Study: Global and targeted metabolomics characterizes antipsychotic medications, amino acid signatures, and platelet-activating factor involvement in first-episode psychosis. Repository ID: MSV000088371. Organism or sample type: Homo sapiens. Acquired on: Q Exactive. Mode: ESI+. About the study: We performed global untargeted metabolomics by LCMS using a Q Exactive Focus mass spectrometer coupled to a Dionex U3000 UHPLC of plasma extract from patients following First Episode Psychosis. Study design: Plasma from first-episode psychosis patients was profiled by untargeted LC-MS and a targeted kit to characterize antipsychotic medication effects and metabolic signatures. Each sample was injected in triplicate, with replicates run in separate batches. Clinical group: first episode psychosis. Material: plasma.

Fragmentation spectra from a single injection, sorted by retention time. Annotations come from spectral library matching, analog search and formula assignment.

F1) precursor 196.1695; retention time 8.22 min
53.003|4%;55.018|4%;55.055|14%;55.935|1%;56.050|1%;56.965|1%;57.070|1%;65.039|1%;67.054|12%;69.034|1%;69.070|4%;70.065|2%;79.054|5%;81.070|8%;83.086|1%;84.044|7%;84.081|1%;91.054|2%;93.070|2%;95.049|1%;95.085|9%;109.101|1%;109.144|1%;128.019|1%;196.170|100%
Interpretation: Ion C12H22NO+, likely [M+H]+ of C12H21NO; structure open. Confidence 0.75.
Annotated peaks: 196.170 = precursor; 109.101 = C8H13+ (loss of C4H9NO); 95.085 = C7H11+ (loss of C5H11NO); 95.049 = C6H7O+ (loss of C6H15N); 93.070 = C7H9+ (loss of C5H13NO); 91.054 = C7H7+ (loss of C5H15NO); 84.081 = C5H10N+ (loss of C7H12O); 84.044 = C4H6NO+ (loss of C8H16); 83.086 = C6H11+ (loss of C6H11NO); 81.070 = C6H9+ (loss of C6H13NO); 79.054 = C6H7+ (loss of C6H15NO); 70.065 = C4H8N+ (loss of C8H14O); 69.070 = C5H9+ (loss of C7H13NO); 69.034 = C4H5O+ (loss of C8H17N); 67.054 = C5H7+ (loss of C7H15NO); 65.039 = C5H5+ (loss of C7H17NO); 57.070 = C4H9+ (loss of C8H13NO); 56.050 = C3H6N+ (loss of C9H16O); 55.055 = C4H7+ (loss of C8H15NO); 55.018 = C3H3O+ (loss of C9H19N); 53.003 = C3HO+ (loss of C9H21N)
Structure candidates for C12H21NO [M+H]+, most likely first: 5-[(E)-oct-1-enyl]pyrrolidin-2-one, CCCCCCC=CC1CCC(=O)N1 (16%); something else (84%)

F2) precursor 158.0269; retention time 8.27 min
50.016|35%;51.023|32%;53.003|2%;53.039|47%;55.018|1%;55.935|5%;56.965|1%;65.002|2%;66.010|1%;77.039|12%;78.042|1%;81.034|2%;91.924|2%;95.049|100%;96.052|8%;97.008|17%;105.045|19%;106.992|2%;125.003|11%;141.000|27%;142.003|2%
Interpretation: [M+H]+ of C6H7NO2S. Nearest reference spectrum Benzenesulfonamide, c1cccc(S(N)(=O)=O)c1; the fit is partial, so an isomer is as likely.
Annotated peaks: 95.049 = C6H7O+ (loss of HNOS); 81.034 = C5H5O+ (loss of CH3NOS); 77.039 = C6H5+ (loss of H3NO2S); 65.002 = C4HO+ (loss of C2H7NOS); 55.018 = C3H3O+ (loss of C3H5NOS); 53.039 = C4H5+ (loss of C2H3NO2S); 51.023 = C4H3+ (loss of C2H5NO2S); 50.016 = C4H2+•

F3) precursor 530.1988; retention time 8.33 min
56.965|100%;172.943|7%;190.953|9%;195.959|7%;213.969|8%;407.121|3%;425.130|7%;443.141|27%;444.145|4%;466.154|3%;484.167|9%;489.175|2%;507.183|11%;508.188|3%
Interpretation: No annotation.

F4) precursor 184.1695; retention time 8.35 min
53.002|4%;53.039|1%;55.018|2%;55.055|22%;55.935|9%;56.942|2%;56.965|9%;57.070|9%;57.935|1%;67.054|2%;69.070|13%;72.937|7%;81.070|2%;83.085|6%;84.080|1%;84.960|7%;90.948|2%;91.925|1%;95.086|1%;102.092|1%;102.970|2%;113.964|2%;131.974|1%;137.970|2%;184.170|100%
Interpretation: The ion is C11H22NO+. Confidence 0.98.
Annotated peaks: 184.170 = precursor; 102.092 = C5H12NO+ (loss of C6H10); 95.086 = C7H11+ (loss of C4H11NO); 84.080 = C5H10N+ (loss of C6H12O); 83.085 = C6H11+ (loss of C5H11NO); 81.070 = C6H9+ (loss of C5H13NO); 69.070 = C5H9+ (loss of C6H13NO); 67.054 = C5H7+ (loss of C6H15NO); 57.070 = C4H9+ (loss of C7H13NO); 55.055 = C4H7+ (loss of C7H15NO); 55.018 = C3H3O+ (loss of C8H19N); 53.039 = C4H5+ (loss of C7H17NO); 53.002 = C3HO+ (loss of C8H21N)

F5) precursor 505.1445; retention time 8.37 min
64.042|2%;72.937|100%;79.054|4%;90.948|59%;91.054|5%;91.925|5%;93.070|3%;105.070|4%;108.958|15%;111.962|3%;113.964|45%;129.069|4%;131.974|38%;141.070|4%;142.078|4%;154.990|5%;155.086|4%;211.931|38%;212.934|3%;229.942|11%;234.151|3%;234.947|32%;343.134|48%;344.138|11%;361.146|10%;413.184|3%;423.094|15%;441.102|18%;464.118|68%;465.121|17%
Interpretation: No annotation.

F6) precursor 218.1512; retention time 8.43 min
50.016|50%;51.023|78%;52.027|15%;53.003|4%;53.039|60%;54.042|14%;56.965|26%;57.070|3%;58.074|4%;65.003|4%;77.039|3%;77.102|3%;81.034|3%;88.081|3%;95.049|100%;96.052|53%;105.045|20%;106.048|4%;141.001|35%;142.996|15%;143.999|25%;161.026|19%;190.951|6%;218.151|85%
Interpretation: The ion is C12H21NNaO+. Another ion of the same compound would help confirm this. Confidence 0.95.
Annotated peaks: 218.151 = precursor; 95.049 = C6H7O+ (loss of C6H14NNa); 53.039 = C4H5+ (loss of C8H16NNaO); 53.003 = C3HO+ (loss of C9H20NNa); 51.023 = C4H3+ (loss of C8H18NNaO); 50.016 = C4H2+•

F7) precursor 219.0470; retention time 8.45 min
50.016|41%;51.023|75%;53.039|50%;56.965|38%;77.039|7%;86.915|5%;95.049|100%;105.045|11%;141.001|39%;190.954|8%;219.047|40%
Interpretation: Best structure, with high confidence: Diphenylsulfone, O=S(=O)(c1ccccc1)c1ccccc1 (C12H10O2S, [M+H]+). Class: Benzene and substituted derivatives. Confidence 0.93.
Annotated peaks: 219.047 = precursor; 141.001 = C6H5O2S+ (piece *S(=O)(=O)c1ccccc1); 95.049 = C6H7O+ (loss of C6H4OS); 77.039 = C6H5+ phenyl; 53.039 = C4H5+ (loss of C8H6O2S); 51.023 = C4H3+ (loss of C8H8O2S); 50.016 = C4H2+•
Structure candidates for C12H10O2S [M+H]+, most likely first: Diphenylsulfone, O=S(=O)(c1ccccc1)c1ccccc1 (93%); something else (7%)

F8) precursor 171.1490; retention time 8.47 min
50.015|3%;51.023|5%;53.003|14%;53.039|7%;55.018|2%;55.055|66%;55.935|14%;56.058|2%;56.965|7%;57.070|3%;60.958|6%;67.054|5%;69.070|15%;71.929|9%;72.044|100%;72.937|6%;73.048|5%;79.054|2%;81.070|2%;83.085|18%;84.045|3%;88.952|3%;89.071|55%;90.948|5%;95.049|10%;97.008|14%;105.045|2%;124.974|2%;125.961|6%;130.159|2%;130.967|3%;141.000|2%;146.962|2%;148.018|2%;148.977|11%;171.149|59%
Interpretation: Ion C9H19N2O+, likely [M+H]+ of C9H18N2O; structure open. Confidence 0.94.
Annotated peaks: 171.149 = precursor; 89.071 = C3H9N2O+ (loss of C6H10); 83.085 = C6H11+ (loss of C3H8N2O); 72.044 = C3H6NO+ (loss of C6H13N); 69.070 = C5H9+ (loss of C4H10N2O); 67.054 = C5H7+ (loss of C4H12N2O); 55.055 = C4H7+ (loss of C5H12N2O); 53.039 = C4H5+ (loss of C5H14N2O); 53.003 = C3HO+ (loss of C6H18N2); 51.023 = C4H3+ (loss of C5H16N2O)
Structure candidates for C9H18N2O [M+H]+, most likely first: 3-Cyclohexyl-1,1-dimethylurea, CN(C)C(=O)NC1CCCCC1 (39%); something else (61%)

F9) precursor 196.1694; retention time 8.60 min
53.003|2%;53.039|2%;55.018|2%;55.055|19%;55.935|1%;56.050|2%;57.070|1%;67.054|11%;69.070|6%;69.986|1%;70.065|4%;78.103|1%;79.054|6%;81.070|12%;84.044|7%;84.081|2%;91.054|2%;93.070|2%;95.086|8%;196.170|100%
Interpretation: Ion C12H22NO+, likely [M+H]+ of C12H21NO; structure open. Confidence 0.75.
Annotated peaks: 196.170 = precursor; 95.086 = C7H11+ (loss of C5H11NO); 93.070 = C7H9+ (loss of C5H13NO); 91.054 = C7H7+ (loss of C5H15NO); 84.081 = C5H10N+ (loss of C7H12O); 84.044 = C4H6NO+ (loss of C8H16); 81.070 = C6H9+ (loss of C6H13NO); 79.054 = C6H7+ (loss of C6H15NO); 70.065 = C4H8N+ (loss of C8H14O); 69.070 = C5H9+ (loss of C7H13NO); 67.054 = C5H7+ (loss of C7H15NO); 57.070 = C4H9+ (loss of C8H13NO); 56.050 = C3H6N+ (loss of C9H16O); 55.055 = C4H7+ (loss of C8H15NO); 55.018 = C3H3O+ (loss of C9H19N); 53.039 = C4H5+ (loss of C8H17NO); 53.003 = C3HO+ (loss of C9H21N)
Structure candidates for C12H21NO [M+H]+, most likely first: 5-[(E)-oct-1-enyl]pyrrolidin-2-one, CCCCCCC=CC1CCC(=O)N1 (16%); something else (84%)

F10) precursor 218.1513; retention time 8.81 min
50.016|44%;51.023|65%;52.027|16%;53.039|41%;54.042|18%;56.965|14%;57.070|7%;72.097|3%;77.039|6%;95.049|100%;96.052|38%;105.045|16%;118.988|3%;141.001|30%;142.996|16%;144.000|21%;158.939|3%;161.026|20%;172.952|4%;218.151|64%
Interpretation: The ion is C12H21NNaO+. Another ion of the same compound would help confirm this. Confidence 0.97.
Annotated peaks: 218.151 = precursor; 95.049 = C6H7O+ (loss of C6H14NNa); 77.039 = C6H5+ (loss of C6H16NNaO); 57.070 = C4H9+ (loss of C8H12NNaO); 53.039 = C4H5+ (loss of C8H16NNaO); 51.023 = C4H3+ (loss of C8H18NNaO); 50.016 = C4H2+•

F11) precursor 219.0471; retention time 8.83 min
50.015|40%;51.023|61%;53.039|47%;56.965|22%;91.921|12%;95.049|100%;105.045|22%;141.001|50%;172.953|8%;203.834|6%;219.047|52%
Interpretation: The ion is C12H11O2S+. Class: Benzene and substituted derivatives. Confidence 1.00.
Annotated peaks: 219.047 = precursor; 141.001 = C6H5O2S+ (loss of C6H6); 95.049 = C6H7O+ (loss of C6H4OS); 53.039 = C4H5+ (loss of C8H6O2S); 51.023 = C4H3+ (loss of C8H8O2S); 50.015 = C4H2+•

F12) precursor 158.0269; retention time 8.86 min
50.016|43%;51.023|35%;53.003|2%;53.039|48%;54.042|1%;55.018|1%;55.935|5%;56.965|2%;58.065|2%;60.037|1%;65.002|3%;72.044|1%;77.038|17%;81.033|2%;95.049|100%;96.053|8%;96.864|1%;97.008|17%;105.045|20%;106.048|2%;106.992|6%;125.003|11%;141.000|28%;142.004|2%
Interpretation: [M+H]+ of C6H7NO2S. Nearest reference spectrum Benzenesulfonamide, NS(=O)(=O)c1ccccc1; the fit is partial, so an isomer is as likely.
Annotated peaks: 95.049 = C6H7O+ (loss of HNOS); 81.033 = C5H5O+ (loss of CH3NOS); 77.038 = C6H5+ (loss of H3NO2S); 65.002 = C4HO+ (loss of C2H7NOS); 55.018 = C3H3O+ (loss of C3H5NOS); 53.039 = C4H5+ (loss of C2H3NO2S); 51.023 = C4H3+ (loss of C2H5NO2S); 50.016 = C4H2+•

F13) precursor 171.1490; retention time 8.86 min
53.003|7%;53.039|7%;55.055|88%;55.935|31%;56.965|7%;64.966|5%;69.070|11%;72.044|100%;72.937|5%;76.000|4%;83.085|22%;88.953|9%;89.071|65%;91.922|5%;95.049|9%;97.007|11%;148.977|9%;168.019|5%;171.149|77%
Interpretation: Ion C9H19N2O+, likely [M+H]+ of C9H18N2O; structure open. Confidence 0.93.
Annotated peaks: 171.149 = precursor; 89.071 = C3H9N2O+ (loss of C6H10); 83.085 = C6H11+ (loss of C3H8N2O); 72.044 = C3H6NO+ (loss of C6H13N); 69.070 = C5H9+ (loss of C4H10N2O); 55.055 = C4H7+ (loss of C5H12N2O); 53.039 = C4H5+ (loss of C5H14N2O); 53.003 = C3HO+ (loss of C6H18N2)
Structure candidates for C9H18N2O [M+H]+, most likely first: 3-Cyclohexyl-1,1-dimethylurea, CN(C)C(=O)NC1CCCCC1 (30%); N,N,4,4,6-pentamethyl-5,6-dihydro-1,3-oxazin-2-amine, CC1CC(C)(C)N=C(N(C)C)O1 (3%); something else (67%)

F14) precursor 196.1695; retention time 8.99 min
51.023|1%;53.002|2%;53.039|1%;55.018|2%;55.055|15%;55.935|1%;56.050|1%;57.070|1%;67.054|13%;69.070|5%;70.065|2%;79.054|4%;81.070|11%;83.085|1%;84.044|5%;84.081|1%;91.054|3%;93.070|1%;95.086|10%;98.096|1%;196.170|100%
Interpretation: Ion C12H22NO+, likely [M+H]+ of C12H21NO; structure open. Confidence 0.75.
Annotated peaks: 196.170 = precursor; 98.096 = C6H12N+ (loss of C6H10O); 95.086 = C7H11+ (loss of C5H11NO); 93.070 = C7H9+ (loss of C5H13NO); 91.054 = C7H7+ (loss of C5H15NO); 84.081 = C5H10N+ (loss of C7H12O); 84.044 = C4H6NO+ (loss of C8H16); 83.085 = C6H11+ (loss of C6H11NO); 81.070 = C6H9+ (loss of C6H13NO); 79.054 = C6H7+ (loss of C6H15NO); 70.065 = C4H8N+ (loss of C8H14O); 69.070 = C5H9+ (loss of C7H13NO); 67.054 = C5H7+ (loss of C7H15NO); 57.070 = C4H9+ (loss of C8H13NO); 56.050 = C3H6N+ (loss of C9H16O); 55.055 = C4H7+ (loss of C8H15NO); 55.018 = C3H3O+ (loss of C9H19N); 53.039 = C4H5+ (loss of C8H17NO); 53.002 = C3HO+ (loss of C9H21N); 51.023 = C4H3+ (loss of C8H19NO)
Structure candidates for C12H21NO [M+H]+, most likely first: 5-[(E)-oct-1-enyl]pyrrolidin-2-one, CCCCCCC=CC1CCC(=O)N1 (17%); something else (83%)

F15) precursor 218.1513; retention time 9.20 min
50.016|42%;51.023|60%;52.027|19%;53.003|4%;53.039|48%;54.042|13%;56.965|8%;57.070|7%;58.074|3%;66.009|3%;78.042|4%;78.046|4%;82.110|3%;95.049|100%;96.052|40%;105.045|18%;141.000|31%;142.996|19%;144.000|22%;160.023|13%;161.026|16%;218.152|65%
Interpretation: The ion is C12H21NNaO+. Another ion of the same compound would help confirm this. Confidence 0.95.
Annotated peaks: 218.152 = precursor; 95.049 = C6H7O+ (loss of C6H14NNa); 57.070 = C4H9+ (loss of C8H12NNaO); 53.039 = C4H5+ (loss of C8H16NNaO); 53.003 = C3HO+ (loss of C9H20NNa); 51.023 = C4H3+ (loss of C8H18NNaO); 50.016 = C4H2+•

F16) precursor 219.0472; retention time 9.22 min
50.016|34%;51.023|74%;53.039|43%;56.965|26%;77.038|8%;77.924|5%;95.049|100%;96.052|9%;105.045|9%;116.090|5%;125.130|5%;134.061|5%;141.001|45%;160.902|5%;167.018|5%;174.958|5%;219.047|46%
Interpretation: Best structure, with high confidence: Diphenylsulfone, O=S(=O)(c1ccccc1)c1ccccc1 (C12H10O2S, [M+H]+). Class: Benzene and substituted derivatives. Confidence 0.92.
Annotated peaks: 219.047 = precursor; 141.001 = C6H5O2S+ (piece *S(=O)(=O)c1ccccc1); 95.049 = C6H7O+ (loss of C6H4OS); 77.038 = C6H5+ phenyl; 53.039 = C4H5+ (loss of C8H6O2S); 51.023 = C4H3+ (loss of C8H8O2S); 50.016 = C4H2+•
Structure candidates for C12H10O2S [M+H]+, most likely first: Diphenylsulfone, O=S(=O)(c1ccccc1)c1ccccc1 (92%); something else (8%)

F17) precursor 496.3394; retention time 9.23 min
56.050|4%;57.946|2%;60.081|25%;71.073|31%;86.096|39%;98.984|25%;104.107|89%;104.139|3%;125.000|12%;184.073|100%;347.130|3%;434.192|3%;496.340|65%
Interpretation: [M+H]+ of LPC 16:0, C24H50NO7P (rule-based lipid annotation). The spectrum gives chain length, not branching or attachment site.
Annotated peaks: 496.340 = precursor; 184.073 = C5H15NO4P+; 125.000 = C2H6O4P+; 104.107 = C5H14NO+; 98.984 = H4O4P+; 86.096 = C5H12N+; 60.081 = C3H10N+

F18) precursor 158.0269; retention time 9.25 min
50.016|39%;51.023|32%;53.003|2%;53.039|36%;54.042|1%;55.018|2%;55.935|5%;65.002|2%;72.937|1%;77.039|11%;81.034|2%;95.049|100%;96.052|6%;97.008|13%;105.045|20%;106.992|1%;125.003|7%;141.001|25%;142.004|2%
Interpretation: Level 3: C6H7NO2S | [M+H]+ | Benzenesulfonamide or isomer | NS(=O)(=O)c1ccccc1.
Annotated peaks: 95.049 = C6H7O+ (loss of HNOS); 81.034 = C5H5O+ (loss of CH3NOS); 77.039 = C6H5+ (loss of H3NO2S); 65.002 = C4HO+ (loss of C2H7NOS); 55.018 = C3H3O+ (loss of C3H5NOS); 53.039 = C4H5+ (loss of C2H3NO2S); 51.023 = C4H3+ (loss of C2H5NO2S); 50.016 = C4H2+•
